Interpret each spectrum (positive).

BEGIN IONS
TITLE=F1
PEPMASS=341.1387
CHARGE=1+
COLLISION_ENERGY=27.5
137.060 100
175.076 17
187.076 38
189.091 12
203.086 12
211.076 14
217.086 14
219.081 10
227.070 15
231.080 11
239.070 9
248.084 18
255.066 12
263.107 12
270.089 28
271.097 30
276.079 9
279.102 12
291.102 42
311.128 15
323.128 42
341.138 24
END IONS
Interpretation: Ion formula C20H21O5+; adduct and structure open.
Peaks:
137.060 C8H9O2+
175.076 C11H11O2+ (C9H10O3 lost)
187.076 C12H11O2+ (C8H10O3 lost)
189.091 C12H13O2+ (C8H8O3 lost)
203.086 C16H11+ (C4H10O5 lost)
211.076 C14H11O2+ (C6H10O3 lost)
217.086 C13H13O3+ (C7H8O2 lost)
219.081 C16H11O+ (C4H10O4 lost)
227.070 C14H11O3+ (C6H10O2 lost)
231.080 C17H11O+ (C3H10O4 lost)
239.070 C15H11O3+ (C5H10O2 lost)
248.084 C17H12O2+•
255.066 C15H11O4+ (C5H10O lost)
263.107 C18H15O2+ (C2H6O3 lost)
270.089 C16H14O4+•
271.097 C16H15O4+ (C4H6O lost)
279.102 C18H15O3+ (C2H6O2 lost)
291.102 C19H15O3+ (CH6O2 lost)
311.128 C19H19O4+ (CH2O lost)
323.128 C20H19O4+ (H2O lost)
341.138 C20H21O5+ (precursor)

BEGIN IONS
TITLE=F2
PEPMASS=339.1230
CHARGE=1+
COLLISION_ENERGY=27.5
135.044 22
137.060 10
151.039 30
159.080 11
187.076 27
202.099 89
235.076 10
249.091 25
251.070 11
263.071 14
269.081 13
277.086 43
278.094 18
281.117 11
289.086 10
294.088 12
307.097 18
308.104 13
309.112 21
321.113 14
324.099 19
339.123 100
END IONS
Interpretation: Ion formula C20H19O5+; adduct and structure open.
Peaks:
135.044 C8H7O2+
137.060 C8H9O2+
151.039 C8H7O3+ (C12H12O2 lost)
159.080 C11H11O+ (C9H8O4 lost)
187.076 C12H11O2+ (C8H8O3 lost)
202.099 C13H14O2+•
235.076 C16H11O2+ (C4H8O3 lost)
249.091 C17H13O2+ (C3H6O3 lost)
251.070 C16H11O3+ (C4H8O2 lost)
263.071 C17H11O3+ (C3H8O2 lost)
269.081 C16H13O4+ (C4H6O lost)
277.086 C18H13O3+ (C2H6O2 lost)
278.094 C18H14O3+•
281.117 C18H17O3+ (C2H2O2 lost)
289.086 C19H13O3+ (CH6O2 lost)
307.097 C19H15O4+ (CH4O lost)
308.104 C19H16O4+•
309.112 C19H17O4+ (CH2O lost)
321.113 C20H17O4+ (H2O lost)
324.099 C19H16O5+•
339.123 C20H19O5+ (precursor)

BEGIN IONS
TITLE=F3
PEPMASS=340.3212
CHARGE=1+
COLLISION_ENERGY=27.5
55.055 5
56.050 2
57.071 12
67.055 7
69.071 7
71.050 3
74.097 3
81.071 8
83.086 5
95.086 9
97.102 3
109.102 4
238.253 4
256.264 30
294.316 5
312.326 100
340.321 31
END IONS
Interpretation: Ion formula C21H42NO2+; adduct and structure open.
Peaks:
55.055 C4H7+
57.071 C4H9+
67.055 C5H7+
69.071 C5H9+
81.071 C6H9+
83.086 C6H11+
95.086 C7H11+
256.264 C16H34NO+ (C5H8O lost)
294.316 C20H40N+ (CH2O2 lost)
312.326 C20H42NO+ (CO lost)
340.321 C21H42NO2+ (precursor)

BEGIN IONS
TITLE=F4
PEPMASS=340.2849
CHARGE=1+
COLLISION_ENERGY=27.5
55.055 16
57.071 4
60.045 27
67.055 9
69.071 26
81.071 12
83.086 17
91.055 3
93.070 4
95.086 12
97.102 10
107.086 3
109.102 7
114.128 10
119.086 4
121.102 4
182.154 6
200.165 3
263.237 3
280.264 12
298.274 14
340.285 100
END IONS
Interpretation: Ion formula C20H38NO3+; adduct and structure open.
Peaks:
55.055 C4H7+
57.071 C4H9+
60.045 C2H6NO+
67.055 C5H7+
69.071 C5H9+
81.071 C6H9+
83.086 C6H11+
91.055 C7H7+
93.070 C7H9+
95.086 C7H11+
97.102 C7H13+
107.086 C8H11+
109.102 C8H13+
114.128 C7H16N+
119.086 C9H11+
121.102 C9H13+
182.154 C11H20NO+ (C9H18O2 lost)
200.165 C11H22NO2+ (C9H16O lost)
263.237 C18H31O+ (C2H7NO2 lost)
280.264 C18H34NO+ (C2H4O2 lost)
298.274 C18H36NO2+ (C2H2O lost)
340.285 C20H38NO3+ (precursor)

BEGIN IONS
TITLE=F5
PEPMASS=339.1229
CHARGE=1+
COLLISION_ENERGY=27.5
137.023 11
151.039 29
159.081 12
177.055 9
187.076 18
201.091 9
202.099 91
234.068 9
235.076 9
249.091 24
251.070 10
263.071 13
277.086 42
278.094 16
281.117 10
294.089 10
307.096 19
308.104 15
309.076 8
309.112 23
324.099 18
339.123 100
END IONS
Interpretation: Ion formula C20H19O5+; adduct and structure open.
Peaks:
137.023 C7H5O3+
151.039 C8H7O3+ (C12H12O2 lost)
159.081 C11H11O+ (C9H8O4 lost)
177.055 C10H9O3+ (C10H10O2 lost)
187.076 C12H11O2+ (C8H8O3 lost)
201.091 C13H13O2+ (C7H6O3 lost)
202.099 C13H14O2+•
235.076 C16H11O2+ (C4H8O3 lost)
249.091 C17H13O2+ (C3H6O3 lost)
251.070 C16H11O3+ (C4H8O2 lost)
263.071 C17H11O3+ (C3H8O2 lost)
277.086 C18H13O3+ (C2H6O2 lost)
278.094 C18H14O3+•
281.117 C18H17O3+ (C2H2O2 lost)
294.089 C18H14O4+•
307.096 C19H15O4+ (CH4O lost)
308.104 C19H16O4+•
309.076 C18H13O5+ (C2H6 lost)
309.112 C19H17O4+ (CH2O lost)
324.099 C19H16O5+•
339.123 C20H19O5+ (precursor)

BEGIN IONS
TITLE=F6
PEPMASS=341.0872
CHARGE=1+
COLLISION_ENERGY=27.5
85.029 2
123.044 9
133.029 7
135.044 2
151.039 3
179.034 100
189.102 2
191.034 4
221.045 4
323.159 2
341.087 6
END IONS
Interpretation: [M+H]+, C15H16O9, O=c1ccc2cc(OC3OC(CO)C(O)C(O)C3O)c(O)cc2o1, Esculin [level 2] Could also be Cichoriin (O=c1ccc2cc(O)c(OC3OC(CO)C(O)C(O)C3O)cc2o1). Belongs to Phenylpropanoids and polyketides / Coumarins and derivatives.
Peaks:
85.029 C4H5O2+
123.044 C7H7O2+
133.029 C8H5O2+
135.044 C8H7O2+
151.039 C8H7O3+ (C7H10O6 lost)
179.034 C9H7O4+ (C6H10O5 lost)
341.087 C15H17O9+ (precursor)

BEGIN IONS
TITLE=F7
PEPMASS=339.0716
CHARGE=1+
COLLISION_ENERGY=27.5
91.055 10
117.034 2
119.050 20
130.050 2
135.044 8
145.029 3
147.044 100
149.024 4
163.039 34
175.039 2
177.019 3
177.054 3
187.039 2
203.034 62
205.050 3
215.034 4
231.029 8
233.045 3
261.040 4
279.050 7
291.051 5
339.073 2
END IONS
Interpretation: Ion formula C15H15O9+; adduct and structure open.
Peaks:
91.055 C7H7+
119.050 C8H7O+
135.044 C8H7O2+
147.044 C9H7O2+ (C6H8O7 lost)
163.039 C9H7O3+ (C6H8O6 lost)
203.034 C11H7O4+ (C4H8O5 lost)
231.029 C12H7O5+ (C3H8O4 lost)
261.040 C13H9O6+ (C2H6O3 lost)
279.050 C13H11O7+ (C2H4O2 lost)
291.051 C14H11O7+ (CH4O2 lost)
339.073 C15H15O9+ (precursor)

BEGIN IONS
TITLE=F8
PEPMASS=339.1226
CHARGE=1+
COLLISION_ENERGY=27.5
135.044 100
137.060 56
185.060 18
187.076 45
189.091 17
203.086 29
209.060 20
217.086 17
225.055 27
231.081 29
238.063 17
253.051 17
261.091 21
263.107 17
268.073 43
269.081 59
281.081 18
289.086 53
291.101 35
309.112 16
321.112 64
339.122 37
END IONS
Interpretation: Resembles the [M+H-H2O]+ spectrum of Sesamin (c1cc2c(cc1C1OCC3C(c4ccc5c(c4)OCO5)OCC13)OCO2, m/z 337.1071); the precursor differs by +H2. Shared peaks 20, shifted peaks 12. That gives C20H19O5+. Likely change: two more hydrogens (a reduced form). The formula is firmer than the structure.
Peaks:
135.044 C8H7O2+
137.060 C8H9O2+
185.060 C12H9O2+ (C8H10O3 lost)
187.076 C12H11O2+ (C8H8O3 lost)
189.091 C12H13O2+ (C8H6O3 lost)
203.086 C16H11+ (C4H8O5 lost)
209.060 C14H9O2+ (C6H10O3 lost)
217.086 C13H13O3+ (C7H6O2 lost)
231.081 C17H11O+ (C3H8O4 lost)
261.091 C18H13O2+ (C2H6O3 lost)
263.107 C18H15O2+ (C2H4O3 lost)
268.073 C16H12O4+•
269.081 C16H13O4+ (C4H6O lost)
281.081 C17H13O4+ (C3H6O lost)
289.086 C19H13O3+ (CH6O2 lost)
321.112 C20H17O4+ (H2O lost)
339.122 C20H19O5+ (precursor)

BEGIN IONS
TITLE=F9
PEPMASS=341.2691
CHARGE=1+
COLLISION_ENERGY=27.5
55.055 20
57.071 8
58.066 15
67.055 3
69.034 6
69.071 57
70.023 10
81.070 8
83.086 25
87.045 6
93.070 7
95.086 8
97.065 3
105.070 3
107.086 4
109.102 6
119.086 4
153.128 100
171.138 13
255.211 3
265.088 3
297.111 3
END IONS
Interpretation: Ion formula C20H37O4+; adduct and structure open.
Peaks:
55.055 C4H7+
57.071 C4H9+
69.034 C4H5O+
69.071 C5H9+
81.070 C6H9+
83.086 C6H11+
87.045 C4H7O2+
93.070 C7H9+
95.086 C7H11+
107.086 C8H11+
109.102 C8H13+
119.086 C9H11+
153.128 C10H17O+ (C10H20O3 lost)
171.138 C10H19O2+ (C10H18O2 lost)

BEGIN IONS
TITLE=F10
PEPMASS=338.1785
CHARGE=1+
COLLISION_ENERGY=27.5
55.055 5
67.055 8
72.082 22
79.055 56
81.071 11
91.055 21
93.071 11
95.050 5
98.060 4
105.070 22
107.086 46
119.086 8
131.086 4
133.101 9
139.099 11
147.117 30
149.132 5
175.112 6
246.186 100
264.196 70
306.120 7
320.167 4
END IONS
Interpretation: Ion C18H28NO3S+, likely [M+H]+ of C18H27NO3S; structure open.
Peaks:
55.055 C4H7+
67.055 C5H7+
72.082 C4H10N+
79.055 C6H7+
81.071 C6H9+
91.055 C7H7+
93.071 C7H9+
95.050 C6H7O+
105.070 C8H9+
107.086 C8H11+
119.086 C9H11+
131.086 C10H11+
133.101 C10H13+
147.117 C11H15+ (C7H13NO3S lost)
149.132 C11H17+ (C7H11NO3S lost)
175.112 C12H15O+ (C6H13NO2S lost)
246.186 C16H24NO+ (C2H4O2S lost)
264.196 C16H26NO2+ (C2H2OS lost)
Chance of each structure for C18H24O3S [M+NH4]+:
Cc1ccc(S(=O)(=O)OCCC2=CCC3CC2C3(C)C)cc1: 0.14
something else: 0.86

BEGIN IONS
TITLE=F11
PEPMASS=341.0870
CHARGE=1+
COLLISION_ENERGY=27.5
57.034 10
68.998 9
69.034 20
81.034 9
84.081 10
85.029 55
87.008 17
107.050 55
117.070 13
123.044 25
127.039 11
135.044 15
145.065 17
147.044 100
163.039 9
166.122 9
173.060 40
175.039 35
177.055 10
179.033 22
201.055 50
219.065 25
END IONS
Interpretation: Ion C15H17O9+, likely [M+H]+ of C15H16O9; structure open.
Peaks:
57.034 C3H5O+
68.998 C3HO2+
69.034 C4H5O+
81.034 C5H5O+
85.029 C4H5O2+
87.008 C3H3O3+
107.050 C7H7O+
117.070 C9H9+
123.044 C7H7O2+
127.039 C6H7O3+
135.044 C8H7O2+
145.065 C10H9O+ (C5H8O8 lost)
147.044 C9H7O2+ (C6H10O7 lost)
163.039 C9H7O3+ (C6H10O6 lost)
173.060 C11H9O2+ (C4H8O7 lost)
175.039 C10H7O3+ (C5H10O6 lost)
177.055 C10H9O3+ (C5H8O6 lost)
179.033 C9H7O4+ (C6H10O5 lost)
201.055 C12H9O3+ (C3H8O6 lost)
219.065 C12H11O4+ (C3H6O5 lost)

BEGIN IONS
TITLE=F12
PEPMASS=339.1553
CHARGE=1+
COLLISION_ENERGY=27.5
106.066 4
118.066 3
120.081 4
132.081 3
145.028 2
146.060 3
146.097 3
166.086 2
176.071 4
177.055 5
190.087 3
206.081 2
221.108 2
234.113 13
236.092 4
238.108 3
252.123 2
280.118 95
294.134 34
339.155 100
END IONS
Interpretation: Ion C16H23N2O6+, likely [M+H]+ of C16H22N2O6; structure open.
Peaks:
106.066 C7H8N+
177.055 C10H9O3+ (C6H14N2O3 lost)
234.113 C13H16NO3+ (C3H7NO3 lost)
280.118 C14H18NO5+ (C2H5NO lost)
294.134 C15H20NO5+ (CH3NO lost)
339.155 C16H23N2O6+ (precursor)

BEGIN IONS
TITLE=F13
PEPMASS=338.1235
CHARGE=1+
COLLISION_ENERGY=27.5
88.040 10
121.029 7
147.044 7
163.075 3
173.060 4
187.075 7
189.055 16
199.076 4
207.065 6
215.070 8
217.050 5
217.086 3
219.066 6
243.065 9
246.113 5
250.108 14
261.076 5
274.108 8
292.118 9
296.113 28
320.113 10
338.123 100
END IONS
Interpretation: Ion C16H20NO7+, likely [M+H]+ of C16H19NO7; structure open.
Peaks:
88.040 C3H6NO2+
121.029 C7H5O2+
147.044 C9H7O2+ (C7H13NO5 lost)
163.075 C10H11O2+ (C6H9NO5 lost)
173.060 C11H9O2+ (C5H11NO5 lost)
187.075 C12H11O2+ (C4H9NO5 lost)
189.055 C11H9O3+ (C5H11NO4 lost)
199.076 C13H11O2+ (C3H9NO5 lost)
207.065 C11H11O4+ (C5H9NO3 lost)
215.070 C13H11O3+ (C3H9NO4 lost)
217.050 C12H9O4+ (C4H11NO3 lost)
217.086 C13H13O3+ (C3H7NO4 lost)
219.066 C12H11O4+ (C4H9NO3 lost)
243.065 C14H11O4+ (C2H9NO3 lost)
246.113 C14H16NO3+ (C2H4O4 lost)
250.108 C13H16NO4+ (C3H4O3 lost)
261.076 C14H13O5+ (C2H7NO2 lost)
274.108 C15H16NO4+ (CH2O2 + H2O lost)
292.118 C15H18NO5+ (CH2O2 lost)
296.113 C14H18NO6+ (C2H2O lost)
320.113 C16H18NO6+ (H2O lost)
338.123 C16H20NO7+ (precursor)

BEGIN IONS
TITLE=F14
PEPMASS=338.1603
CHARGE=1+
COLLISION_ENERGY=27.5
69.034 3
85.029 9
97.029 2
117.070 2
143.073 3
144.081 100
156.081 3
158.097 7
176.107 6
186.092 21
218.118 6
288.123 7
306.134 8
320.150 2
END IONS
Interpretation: Ion C17H24NO6+, likely [M+H]+ of C17H23NO6; structure open.
Peaks:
85.029 C4H5O2+
144.081 C10H10N+ (C7H14O6 lost)
158.097 C11H12N+ (C6H12O6 lost)
176.107 C11H14NO+ (C6H10O5 lost)
186.092 C12H12NO+ (C5H12O5 lost)
218.118 C13H16NO2+ (C4H8O4 lost)
288.123 C16H18NO4+ (CH6O2 lost)
306.134 C16H20NO5+ (CH4O lost)
Chance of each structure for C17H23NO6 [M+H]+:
COCCc1cn(C2OC(CO)C(O)C(O)C2O)c2ccccc12 (in silico): 0.20
something else: 0.80

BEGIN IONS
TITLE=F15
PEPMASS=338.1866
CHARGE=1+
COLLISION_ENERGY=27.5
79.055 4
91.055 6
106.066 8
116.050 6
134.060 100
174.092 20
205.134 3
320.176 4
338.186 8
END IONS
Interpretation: Ion C20H24N3O2+, likely [M+H]+ of C20H23N3O2; structure open.
Peaks:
91.055 C7H7+
106.066 C7H8N+
116.050 C8H6N+
134.060 C8H8NO+
174.092 C11H12NO+ (C9H12N2O lost)
338.186 C20H24N3O2+ (precursor)

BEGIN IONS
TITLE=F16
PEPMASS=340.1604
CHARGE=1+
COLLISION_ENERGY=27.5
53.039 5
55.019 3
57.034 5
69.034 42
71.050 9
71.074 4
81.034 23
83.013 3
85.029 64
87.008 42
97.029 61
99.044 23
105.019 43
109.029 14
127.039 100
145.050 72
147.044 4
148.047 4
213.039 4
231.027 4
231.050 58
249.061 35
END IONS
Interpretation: Ion C13H26NO9+, likely [M+NH4]+ of C13H22O9; structure open.
Peaks:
53.039 C4H5+
57.034 C3H5O+
69.034 C4H5O+
71.050 C4H7O+
81.034 C5H5O+
85.029 C4H5O2+
87.008 C3H3O3+
97.029 C5H5O2+
99.044 C5H7O2+
105.019 C3H5O4+
109.029 C6H5O2+
127.039 C6H7O3+
145.050 C6H9O4+ (C7H17NO5 lost)
147.044 C9H7O2+ (C4H19NO7 lost)
Chance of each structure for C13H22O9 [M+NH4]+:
CCCCOC1OC(COC(=O)CC(=O)O)C(O)C(O)C1O (in silico): 0.11
CC(C)COC1OC(COC(=O)CC(=O)O)C(O)C(O)C1O (in silico): 0.03
something else: 0.86

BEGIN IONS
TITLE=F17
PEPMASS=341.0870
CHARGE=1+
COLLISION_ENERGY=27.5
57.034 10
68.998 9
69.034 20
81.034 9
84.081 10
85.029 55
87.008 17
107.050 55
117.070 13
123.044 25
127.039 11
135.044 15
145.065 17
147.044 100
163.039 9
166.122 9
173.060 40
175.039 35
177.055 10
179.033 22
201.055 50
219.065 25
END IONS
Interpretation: Ion C15H17O9+, likely [M+H]+ of C15H16O9; structure open.
Peaks:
57.034 C3H5O+
68.998 C3HO2+
69.034 C4H5O+
81.034 C5H5O+
85.029 C4H5O2+
87.008 C3H3O3+
107.050 C7H7O+
117.070 C9H9+
123.044 C7H7O2+
127.039 C6H7O3+
135.044 C8H7O2+
145.065 C10H9O+ (C5H8O8 lost)
147.044 C9H7O2+ (C6H10O7 lost)
163.039 C9H7O3+ (C6H10O6 lost)
173.060 C11H9O2+ (C4H8O7 lost)
175.039 C10H7O3+ (C5H10O6 lost)
177.055 C10H9O3+ (C5H8O6 lost)
179.033 C9H7O4+ (C6H10O5 lost)
201.055 C12H9O3+ (C3H8O6 lost)
219.065 C12H11O4+ (C3H6O5 lost)

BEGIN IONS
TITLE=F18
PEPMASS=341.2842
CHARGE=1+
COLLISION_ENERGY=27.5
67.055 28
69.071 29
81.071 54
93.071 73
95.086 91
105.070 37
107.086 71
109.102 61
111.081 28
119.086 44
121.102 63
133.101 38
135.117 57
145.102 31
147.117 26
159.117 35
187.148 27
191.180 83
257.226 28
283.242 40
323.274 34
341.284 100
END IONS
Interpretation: Ion formula C24H37O+; adduct and structure open.
Peaks:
67.055 C5H7+
69.071 C5H9+
81.071 C6H9+
93.071 C7H9+
95.086 C7H11+
105.070 C8H9+
107.086 C8H11+
109.102 C8H13+
111.081 C7H11O+
119.086 C9H11+
121.102 C9H13+
133.101 C10H13+
135.117 C10H15+
145.102 C11H13+ (C13H24O lost)
147.117 C11H15+ (C13H22O lost)
159.117 C12H15+ (C12H22O lost)
187.148 C14H19+ (C10H18O lost)
191.180 C14H23+ (C10H14O lost)
257.226 C19H29+ (C5H8O lost)
283.242 C21H31+ (C3H6O lost)
323.274 C24H35+ (H2O lost)
341.284 C24H37O+ (precursor)

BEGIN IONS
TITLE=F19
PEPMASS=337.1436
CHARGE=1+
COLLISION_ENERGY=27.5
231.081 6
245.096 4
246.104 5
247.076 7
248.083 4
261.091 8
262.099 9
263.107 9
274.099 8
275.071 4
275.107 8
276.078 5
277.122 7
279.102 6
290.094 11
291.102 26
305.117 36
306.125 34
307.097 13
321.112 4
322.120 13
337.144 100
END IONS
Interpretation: Ion formula C21H21O4+; adduct and structure open.
Peaks:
231.081 C17H11O+ (C4H10O3 lost)
245.096 C18H13O+ (C3H8O3 lost)
246.104 C18H14O+•
247.076 C17H11O2+ (C4H10O2 lost)
248.083 C17H12O2+•
261.091 C18H13O2+ (C3H8O2 lost)
262.099 C18H14O2+•
263.107 C18H15O2+ (C3H6O2 lost)
274.099 C19H14O2+•
275.071 C18H11O3+ (C3H10O lost)
275.107 C19H15O2+ (C2H6O2 lost)
276.078 C18H12O3+•
277.122 C19H17O2+ (C2H4O2 lost)
279.102 C18H15O3+ (C3H6O lost)
290.094 C19H14O3+•
291.102 C19H15O3+ (C2H6O lost)
305.117 C20H17O3+ (CH4O lost)
306.125 C20H18O3+•
307.097 C19H15O4+ (C2H6 lost)
321.112 C20H17O4+ (CH4 lost)
322.120 C20H18O4+•
337.144 C21H21O4+ (precursor)

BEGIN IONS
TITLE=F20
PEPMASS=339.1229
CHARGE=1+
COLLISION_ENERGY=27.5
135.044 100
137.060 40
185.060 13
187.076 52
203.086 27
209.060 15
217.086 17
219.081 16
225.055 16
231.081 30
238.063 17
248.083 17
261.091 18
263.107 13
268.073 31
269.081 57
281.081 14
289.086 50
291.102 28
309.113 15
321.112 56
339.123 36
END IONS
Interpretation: Level 3: related to the [M+H-H2O]+ ion of Sesamin, c1cc2c(cc1C1OCC3C(c4ccc5c(c4)OCO5)OCC13)OCO2, with +H2 (+2.0157 Da). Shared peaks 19, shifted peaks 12. That gives C20H19O5+. Reads as two more hydrogens (a reduced form). The link is tentative.
Peaks:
135.044 C8H7O2+
137.060 C8H9O2+
185.060 C12H9O2+ (C8H10O3 lost)
187.076 C12H11O2+ (C8H8O3 lost)
203.086 C16H11+ (C4H8O5 lost)
209.060 C14H9O2+ (C6H10O3 lost)
217.086 C13H13O3+ (C7H6O2 lost)
219.081 C16H11O+ (C4H8O4 lost)
231.081 C17H11O+ (C3H8O4 lost)
248.083 C17H12O2+•
261.091 C18H13O2+ (C2H6O3 lost)
263.107 C18H15O2+ (C2H4O3 lost)
268.073 C16H12O4+•
269.081 C16H13O4+ (C4H6O lost)
281.081 C17H13O4+ (C3H6O lost)
289.086 C19H13O3+ (CH6O2 lost)
291.102 C19H15O3+ (CH4O2 lost)
309.113 C19H17O4+ (CH2O lost)
321.112 C20H17O4+ (H2O lost)
339.123 C20H19O5+ (precursor)

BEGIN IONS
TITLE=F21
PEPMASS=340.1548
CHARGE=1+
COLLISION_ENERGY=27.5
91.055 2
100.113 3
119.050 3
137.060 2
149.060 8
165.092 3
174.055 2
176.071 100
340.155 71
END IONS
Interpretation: Ion C20H22NO4+, likely [M+H]+ of C20H21NO4; structure open.
Peaks:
149.060 C9H9O2+ (C11H13NO2 lost)
176.071 C10H10NO2+ (C10H12O2 lost)
340.155 C20H22NO4+ (precursor)
Chance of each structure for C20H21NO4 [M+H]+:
Canadine, COc1ccc2c(c1OC)CN1CCc3cc4c(cc3C1C2)OCO4: 0.26
something else: 0.74

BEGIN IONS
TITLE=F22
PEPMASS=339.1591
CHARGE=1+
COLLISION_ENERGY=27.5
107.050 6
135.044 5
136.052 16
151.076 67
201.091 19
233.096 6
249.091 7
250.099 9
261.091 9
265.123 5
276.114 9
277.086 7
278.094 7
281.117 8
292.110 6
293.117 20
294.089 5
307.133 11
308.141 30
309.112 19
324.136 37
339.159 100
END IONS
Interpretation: Ion formula C21H23O4+; adduct and structure open.
Peaks:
107.050 C7H7O+
135.044 C8H7O2+
136.052 C8H8O2+•
151.076 C9H11O2+ (C12H12O2 lost)
201.091 C13H13O2+ (C8H10O2 lost)
233.096 C17H13O+ (C4H10O3 lost)
249.091 C17H13O2+ (C4H10O2 lost)
250.099 C17H14O2+•
261.091 C18H13O2+ (C3H10O2 lost)
265.123 C18H17O2+ (C3H6O2 lost)
276.114 C19H16O2+•
277.086 C18H13O3+ (C3H10O lost)
281.117 C18H17O3+ (C3H6O lost)
293.117 C19H17O3+ (C2H6O lost)
307.133 C20H19O3+ (CH4O lost)
308.141 C20H20O3+•
309.112 C19H17O4+ (C2H6 lost)
324.136 C20H20O4+•
339.159 C21H23O4+ (precursor)

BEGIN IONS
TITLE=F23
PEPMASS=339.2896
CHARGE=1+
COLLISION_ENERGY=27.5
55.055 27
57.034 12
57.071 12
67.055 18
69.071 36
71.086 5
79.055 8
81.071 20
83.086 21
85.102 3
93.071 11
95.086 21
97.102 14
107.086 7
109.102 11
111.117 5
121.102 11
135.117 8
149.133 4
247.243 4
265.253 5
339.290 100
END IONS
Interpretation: Ion C21H39O3+, likely [M+H-H2O]+ of C21H40O4; structure open. Likely class: Glycerolipids.
Peaks:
55.055 C4H7+
57.034 C3H5O+
57.071 C4H9+
67.055 C5H7+
69.071 C5H9+
71.086 C5H11+
79.055 C6H7+
81.071 C6H9+
83.086 C6H11+
85.102 C6H13+
93.071 C7H9+
95.086 C7H11+
97.102 C7H13+
107.086 C8H11+
109.102 C8H13+
111.117 C8H15+
121.102 C9H13+
135.117 C10H15+
149.133 C11H17+ (C10H22O3 lost)
247.243 C18H31+ (C3H8O3 lost)
265.253 C18H33O+ (C3H6O2 lost)
339.290 C21H39O3+ (precursor)

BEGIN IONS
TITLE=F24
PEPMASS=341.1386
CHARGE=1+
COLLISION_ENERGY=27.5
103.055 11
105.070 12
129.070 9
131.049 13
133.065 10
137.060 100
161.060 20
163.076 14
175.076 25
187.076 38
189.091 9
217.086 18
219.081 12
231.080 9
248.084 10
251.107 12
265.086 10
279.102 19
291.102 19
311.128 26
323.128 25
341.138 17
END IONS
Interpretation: Ion formula C20H21O5+; adduct and structure open.
Peaks:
103.055 C8H7+
105.070 C8H9+
129.070 C10H9+
131.049 C9H7O+
133.065 C9H9O+
137.060 C8H9O2+
161.060 C10H9O2+ (C10H12O3 lost)
163.076 C10H11O2+ (C10H10O3 lost)
175.076 C11H11O2+ (C9H10O3 lost)
187.076 C12H11O2+ (C8H10O3 lost)
189.091 C12H13O2+ (C8H8O3 lost)
217.086 C13H13O3+ (C7H8O2 lost)
219.081 C16H11O+ (C4H10O4 lost)
231.080 C17H11O+ (C3H10O4 lost)
248.084 C17H12O2+•
251.107 C17H15O2+ (C3H6O3 lost)
265.086 C17H13O3+ (C3H8O2 lost)
279.102 C18H15O3+ (C2H6O2 lost)
291.102 C19H15O3+ (CH6O2 lost)
311.128 C19H19O4+ (CH2O lost)
323.128 C20H19O4+ (H2O lost)
341.138 C20H21O5+ (precursor)

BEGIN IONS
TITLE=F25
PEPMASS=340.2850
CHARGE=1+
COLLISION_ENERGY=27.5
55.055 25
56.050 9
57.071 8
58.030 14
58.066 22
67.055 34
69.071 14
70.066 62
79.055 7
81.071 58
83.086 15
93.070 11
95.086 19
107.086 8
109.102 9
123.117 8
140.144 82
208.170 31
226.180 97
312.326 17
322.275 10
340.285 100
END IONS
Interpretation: Ion formula C20H38NO3+; adduct and structure open.
Peaks:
55.055 C4H7+
56.050 C3H6N+
57.071 C4H9+
58.030 C2H4NO+
58.066 C3H8N+
67.055 C5H7+
69.071 C5H9+
70.066 C4H8N+
79.055 C6H7+
81.071 C6H9+
83.086 C6H11+
93.070 C7H9+
95.086 C7H11+
107.086 C8H11+
109.102 C8H13+
123.117 C9H15+
140.144 C9H18N+
208.170 C13H22NO+ (C7H16O2 lost)
226.180 C13H24NO2+ (C7H14O lost)
322.275 C20H36NO2+ (H2O lost)
340.285 C20H38NO3+ (precursor)

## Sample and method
Source given for the study: Zanthoxylum armatum
Instrument: Q Exactive
Dataset: Reference metabolome of Zanthoxylum armatum, several tissues, redundant spectra removed
